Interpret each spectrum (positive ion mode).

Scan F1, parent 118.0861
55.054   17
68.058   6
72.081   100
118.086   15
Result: Ion formula C5H12NO2+; adduct and structure open. Likely class: Carboxylic acids and derivatives. Estimated probability 1.00. tR 7.7 min. CE 50.
Peaks:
  m/z 55.054 C4H7+
  m/z 72.081 C4H10N+
  m/z 118.086 C5H12NO2+ (precursor)

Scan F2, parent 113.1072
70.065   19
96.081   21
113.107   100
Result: Ion formula C6H13N2+; adduct and structure open. Estimated probability 1.00. tR 7.7 min. CE 50.
Peaks:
  m/z 70.065 C4H8N+
  m/z 96.081 C6H10N+
  m/z 113.107 C6H13N2+ (precursor)
Structure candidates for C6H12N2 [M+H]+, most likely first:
  0.06 2,4,5-trimethyl-2,3-dihydro-1H-imidazole, CC1=C(C)NC(C)N1
  0.06 5,6-dimethyl-1,2,3,6-tetrahydropyrazine, CC1=NCCNC1C
  0.06 1,2,3,6,7,8-hexahydro-1,4-diazocine, C1=NCCNCCC1
  0.03 1-[(2R)-pyrrolidin-2-yl]ethanimine, CC(=N)C1CCCN1
  0.79 other

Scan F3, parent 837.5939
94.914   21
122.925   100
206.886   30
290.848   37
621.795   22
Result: Unknown. tR 7.7 min. CE 50.

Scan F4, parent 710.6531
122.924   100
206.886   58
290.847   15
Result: No annotation. tR 7.7 min. CE 50.

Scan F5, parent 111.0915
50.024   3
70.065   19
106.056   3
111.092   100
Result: Ion formula C6H11N2+; adduct and structure open. Estimated probability 0.99. tR 7.7 min. CE 50.
Peaks:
  m/z 70.065 C4H8N+
  m/z 111.092 C6H11N2+ (precursor)

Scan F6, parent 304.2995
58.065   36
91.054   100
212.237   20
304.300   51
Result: Benzododecinium, CCCCCCCCCCCC[N+](C)(C)Cc1ccccc1 or a close isomer (C21H38N, [M]+). Likely class: Benzene and substituted derivatives. Estimated probability 0.97. tR 7.7 min. CE 50.
Peaks:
  m/z 58.065 C3H8N+
  m/z 91.054 C7H7+
  m/z 212.237 C14H30N+
  m/z 304.300 C21H38N+ (precursor)
Structure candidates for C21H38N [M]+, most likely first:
  0.97 Benzododecinium, CCCCCCCCCCCC[N+](C)(C)Cc1ccccc1
  0.03 other

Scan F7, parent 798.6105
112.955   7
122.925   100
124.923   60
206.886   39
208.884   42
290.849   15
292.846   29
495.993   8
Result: No annotation. tR 7.7 min. CE 50.

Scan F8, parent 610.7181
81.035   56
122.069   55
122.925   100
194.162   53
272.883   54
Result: Unknown. tR 7.7 min. CE 50.

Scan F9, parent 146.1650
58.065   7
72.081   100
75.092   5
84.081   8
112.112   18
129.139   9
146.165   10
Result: [M+H]+ of spermidine (C7H19N3); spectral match. NCCCCNCCCN Stereochemistry is not determined. Class: Organic nitrogen compounds > Organonitrogen compounds. tR 7.8 min. CE 50.
Peaks:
  m/z 58.065 C3H8N+
  m/z 72.081 C4H10N+ (*CCCCN)
  m/z 75.092 C3H11N2+
  m/z 129.139 C7H17N2+
  m/z 146.165 C7H20N3+ (precursor)

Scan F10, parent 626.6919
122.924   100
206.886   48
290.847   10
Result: Unknown. tR 7.7 min. CE 50.

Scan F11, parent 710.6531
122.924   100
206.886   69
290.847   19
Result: No annotation. tR 7.8 min. CE 50.

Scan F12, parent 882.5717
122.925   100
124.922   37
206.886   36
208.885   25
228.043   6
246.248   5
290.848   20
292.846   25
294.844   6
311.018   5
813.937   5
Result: Unknown. tR 7.7 min. CE 50.

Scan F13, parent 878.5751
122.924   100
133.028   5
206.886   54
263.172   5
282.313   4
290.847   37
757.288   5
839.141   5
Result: Unknown. tR 7.8 min. CE 50.

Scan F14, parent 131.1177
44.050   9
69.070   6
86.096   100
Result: Ion C6H15N2O+, likely [M+H]+ of C6H14N2O; structure open. Likely class: Carboxylic acids and derivatives. Estimated probability 0.99. tR 7.8 min. CE 50.
Peaks:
  m/z 44.050 C2H6N+
  m/z 69.070 C5H9+
  m/z 86.096 C5H12N+
Structure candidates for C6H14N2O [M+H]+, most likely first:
  0.13 isoleucinamide, CCC(C)C(N)C(N)=O
  0.11 CC(C)CC(N)C(N)=O
  0.76 other

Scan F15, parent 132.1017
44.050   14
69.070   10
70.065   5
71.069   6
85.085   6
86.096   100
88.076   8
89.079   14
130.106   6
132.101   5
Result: Ion formula C6H14NO2+; adduct and structure open. Estimated probability 1.00. tR 7.8 min. CE 50.
Peaks:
  m/z 44.050 C2H6N+
  m/z 69.070 C5H9+
  m/z 70.065 C4H8N+
  m/z 86.096 C5H12N+
  m/z 88.076 C4H10NO+
  m/z 132.101 C6H14NO2+ (precursor)
Structure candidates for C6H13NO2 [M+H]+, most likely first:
  0.14 Isoleucine, CCC(C)C(N)C(=O)O
  0.07 Leucine, CC(C)CC(N)C(=O)O
  0.79 other

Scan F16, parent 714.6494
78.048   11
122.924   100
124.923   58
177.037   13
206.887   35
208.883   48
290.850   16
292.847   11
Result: No annotation. tR 7.7 min. CE 50.

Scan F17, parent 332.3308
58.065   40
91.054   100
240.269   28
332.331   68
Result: Benzyl-dimethyl-tetradecylammonium, CCCCCCCCCCCCCC[N+](C)(C)Cc1ccccc1 or a close isomer (C23H42N, [M]+). Likely class: Benzene and substituted derivatives. Estimated probability 0.97. tR 7.8 min. CE 50.
Peaks:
  m/z 58.065 C3H8N+
  m/z 91.054 C7H7+
  m/z 240.269 C16H34N+
  m/z 332.331 C23H42N+ (precursor)
Structure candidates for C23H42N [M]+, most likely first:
  0.97 Benzyl-dimethyl-tetradecylammonium, CCCCCCCCCCCCCC[N+](C)(C)Cc1ccccc1
  0.03 other

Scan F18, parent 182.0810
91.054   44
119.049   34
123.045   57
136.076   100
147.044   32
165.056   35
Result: C9H11NO3, seen as [M+H]+; assigned to Tyrosine, NC(Cc1ccc(O)cc1)C(=O)O. Likely class: Carboxylic acids and derivatives. Estimated probability 0.91. tR 7.7 min. CE 50.
Peaks:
  m/z 91.054 C7H7+ benzyl/tropylium
  m/z 119.049 C8H7O+
  m/z 123.045 C7H7O2+
  m/z 136.076 C8H10NO+ tyrosine immonium
  m/z 147.044 C9H7O2+
Structure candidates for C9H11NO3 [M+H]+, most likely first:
  0.91 Tyrosine, NC(Cc1ccc(O)cc1)C(=O)O
  0.09 other

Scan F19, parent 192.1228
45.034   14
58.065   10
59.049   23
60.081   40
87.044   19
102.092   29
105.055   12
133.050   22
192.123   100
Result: Ion formula C8H18NO4+; adduct and structure open. Estimated probability 1.00. tR 7.8 min. CE 50.
Peaks:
  m/z 45.034 C2H5O+
  m/z 58.065 C3H8N+
  m/z 59.049 C3H7O+
  m/z 60.081 C3H10N+
  m/z 87.044 C4H7O2+
  m/z 102.092 C5H12NO+
  m/z 105.055 C4H9O3+
  m/z 133.050 C5H9O4+
  m/z 192.123 C8H18NO4+ (precursor)

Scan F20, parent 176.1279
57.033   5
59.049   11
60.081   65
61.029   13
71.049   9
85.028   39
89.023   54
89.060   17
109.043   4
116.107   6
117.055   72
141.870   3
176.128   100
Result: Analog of Carnitine (C[N+](C)(C)CC(O)CC(=O)[O-]); mass difference +14.0157, +CH2. 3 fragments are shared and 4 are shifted. So [M+H]+ of C8H17NO3. The scaffold is a hypothesis. tR 7.7 min. CE 50.
Peaks:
  m/z 57.033 C3H5O+
  m/z 60.081 C3H10N+
  m/z 61.029 C2H5O2+
  m/z 71.049 C4H7O+
  m/z 85.028 C4H5O2+
  m/z 116.107 C6H14NO+
  m/z 117.055 C5H9O3+
  m/z 176.128 C8H18NO3+ (precursor)

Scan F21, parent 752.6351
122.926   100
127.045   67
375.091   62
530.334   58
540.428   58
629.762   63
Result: Unassigned. tR 7.7 min. CE 50.

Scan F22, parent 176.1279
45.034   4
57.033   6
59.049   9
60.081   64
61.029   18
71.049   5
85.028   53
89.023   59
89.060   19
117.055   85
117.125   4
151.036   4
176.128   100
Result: Ion formula C8H18NO3+; adduct and structure open. Estimated probability 1.00. tR 7.8 min. CE 50.
Peaks:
  m/z 45.034 C2H5O+
  m/z 57.033 C3H5O+
  m/z 59.049 C3H7O+
  m/z 60.081 C3H10N+
  m/z 61.029 C2H5O2+
  m/z 71.049 C4H7O+
  m/z 85.028 C4H5O2+
  m/z 89.023 C3H5O3+
  m/z 89.060 C4H9O2+
  m/z 117.055 C5H9O3+
  m/z 176.128 C8H18NO3+ (precursor)

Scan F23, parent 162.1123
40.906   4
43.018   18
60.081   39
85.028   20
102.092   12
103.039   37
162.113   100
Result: Ion formula C7H16NO3+; adduct and structure open. Likely class: Organonitrogen compounds. Estimated probability 1.00. tR 7.8 min. CE 50.
Peaks:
  m/z 43.018 C2H3O+
  m/z 60.081 C3H10N+
  m/z 85.028 C4H5O2+
  m/z 102.092 C5H12NO+
  m/z 103.039 C4H7O3+
  m/z 162.113 C7H16NO3+ (precursor)

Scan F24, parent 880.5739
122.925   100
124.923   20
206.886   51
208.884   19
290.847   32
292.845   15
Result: Not annotated. tR 7.7 min. CE 50.

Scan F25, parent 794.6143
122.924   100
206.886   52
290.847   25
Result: No confident match or formula. tR 7.8 min. CE 50.

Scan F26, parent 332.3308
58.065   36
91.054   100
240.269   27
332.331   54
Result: Ion formula C23H42N+; adduct and structure open. Estimated probability 1.00. tR 7.7 min. CE 50.
Peaks:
  m/z 58.065 C3H8N+
  m/z 91.054 C7H7+
  m/z 240.269 C16H34N+
  m/z 332.331 C23H42N+ (precursor)

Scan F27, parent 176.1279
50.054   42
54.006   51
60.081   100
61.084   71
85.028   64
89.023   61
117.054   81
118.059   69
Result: Ion formula C8H18NO3+; adduct and structure open. Estimated probability 1.00. tR 7.7 min. CE 50.
Peaks:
  m/z 60.081 C3H10N+
  m/z 85.028 C4H5O2+
  m/z 89.023 C3H5O3+
  m/z 117.054 C5H9O3+
Structure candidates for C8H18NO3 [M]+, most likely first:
  0.10 COC(=O)C(O)CC[N+](C)(C)C (in silico)
  0.05 [(2R)-2-hydroxy-4-methoxy-4-oxobutyl]-trimethylazanium, COC(=O)CC(O)C[N+](C)(C)C
  0.85 other

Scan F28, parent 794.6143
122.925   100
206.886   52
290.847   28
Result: Unassigned. tR 7.7 min. CE 50.

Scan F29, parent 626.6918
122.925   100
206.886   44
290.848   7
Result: No confident match or formula. tR 7.8 min. CE 50.

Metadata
Organism: Homo sapiens (uninfected)
MS platform: Thermo Orbitrap Exploris 240
Run details: health: uninfected; time: 12 h; material: red blood cells; dose: 41 µM; chromatography: HILIC; Atlantis Premier BEH Z-HILIC (100 x 2.1mm, 1.7um)
Dataset: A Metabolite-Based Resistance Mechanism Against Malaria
